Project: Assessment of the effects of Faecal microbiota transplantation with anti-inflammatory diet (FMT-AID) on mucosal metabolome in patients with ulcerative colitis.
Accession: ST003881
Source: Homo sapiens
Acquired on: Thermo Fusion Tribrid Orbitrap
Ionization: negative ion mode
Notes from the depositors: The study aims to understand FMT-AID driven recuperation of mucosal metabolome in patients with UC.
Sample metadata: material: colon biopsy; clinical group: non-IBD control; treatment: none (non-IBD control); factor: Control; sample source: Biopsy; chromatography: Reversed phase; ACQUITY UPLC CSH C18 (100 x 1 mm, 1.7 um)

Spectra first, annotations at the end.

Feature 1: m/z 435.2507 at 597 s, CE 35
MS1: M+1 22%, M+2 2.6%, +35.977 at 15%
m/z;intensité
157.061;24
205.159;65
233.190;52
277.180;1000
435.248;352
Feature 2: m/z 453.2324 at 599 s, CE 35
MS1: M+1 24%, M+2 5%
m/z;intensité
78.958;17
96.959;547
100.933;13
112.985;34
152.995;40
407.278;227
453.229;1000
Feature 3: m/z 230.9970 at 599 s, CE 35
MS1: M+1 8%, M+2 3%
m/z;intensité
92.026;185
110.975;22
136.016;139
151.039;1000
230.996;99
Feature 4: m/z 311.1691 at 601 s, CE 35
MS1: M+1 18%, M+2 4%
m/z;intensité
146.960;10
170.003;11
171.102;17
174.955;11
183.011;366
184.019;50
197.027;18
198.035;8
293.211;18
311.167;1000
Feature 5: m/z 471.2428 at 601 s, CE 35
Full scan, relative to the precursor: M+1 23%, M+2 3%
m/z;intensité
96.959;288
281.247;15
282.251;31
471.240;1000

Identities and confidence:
1 (435.2507): Ion C23H35N2O6-, likely [M-H]- of C23H36N2O6; structure open. Class: Carboxylic acids and derivatives.
Ranked candidates for C23H36N2O6 [M-H]-: CC(C)(C)c1cc(CCC(=O)OCCNC(=O)C(=O)NCCO)cc(C(C)(C)C)c1O (in silico): 21%; something else: 79%
Assigned peaks: 435.248 = C23H35N2O6- precursor; 277.180 = C17H25O3- (C6H10N2O3 lost); 233.190 = C16H25O-; 205.159 = C14H21O-
2 (453.2324): Ion formula C24H37O6S-; adduct and structure open. This ion alone may not settle the call.
Assigned peaks: 453.229 = C24H37O6S- precursor; 96.959 = HO4S-
3 (230.9970): Ion C8H7O6S-, likely [M-H]- of C8H8O6S; structure open.
Ranked candidates for C8H8O6S [M-H]-: methyl-4-hydroxybenzoate O-sulfate, COC(=O)c1ccc(OS(=O)(=O)O)cc1: 49%; Vanillin-4-sulfate, COc1cc(C=O)ccc1OS(=O)(=O)O: 4%; COC(=O)c1cccc(OS(=O)(=O)O)c1 (in silico): 3%; something else: 44%
Assigned peaks: 230.996 = C8H7O6S- precursor; 151.039 = C8H7O3- (SO3 lost); 136.016 = C7H4O3-•; 92.026 = C6H4O-•
4 (311.1691): Ion formula C17H27O3S-; adduct and structure open. Class: Benzene and substituted derivatives.
Assigned peaks: 311.167 = C17H27O3S- precursor; 197.027 = C9H9O3S- (C8H18 lost); 184.019 = C8H8O3S-•; 183.011 = C8H7O3S- (C9H20 lost); 171.102 = C9H15O3- (C8H12S lost)
5 (471.2428): Ion C24H39O7S-, likely [M-H]- of C24H40O7S; structure open.
Ranked candidates for C24H40O7S [M-H]-: 3-Ketopetromyzonol sulfate, CC(CCCOS(=O)(=O)O)C1CCC2C3C(O)CC4CC(=O)CCC4(C)C3CC(O)C12C: 10%; Ursodeoxycholic acid 3-sulfate, CC(CCC(=O)O)C1CCC2C3C(O)CC4CC(OS(=O)(=O)O)CCC4(C)C3CCC12C: 7%; deoxycholic acid 12-sulfate, CC(CCC(=O)O)C1CCC2C3CCC4CC(O)CCC4(C)C3CC(OS(=O)(=O)O)C12C: 7%; deoxycholic acid sulfate, CC(CCC(=O)OS(=O)(=O)O)C1CCC2C3C(O)CC4CCCCC4(C)C3CC(O)C12C: 6%; something else: 70%
Assigned peaks: 471.240 = C24H39O7S- precursor; 281.247 = C18H33O2- (C6H6O5S lost); 96.959 = HO4S-
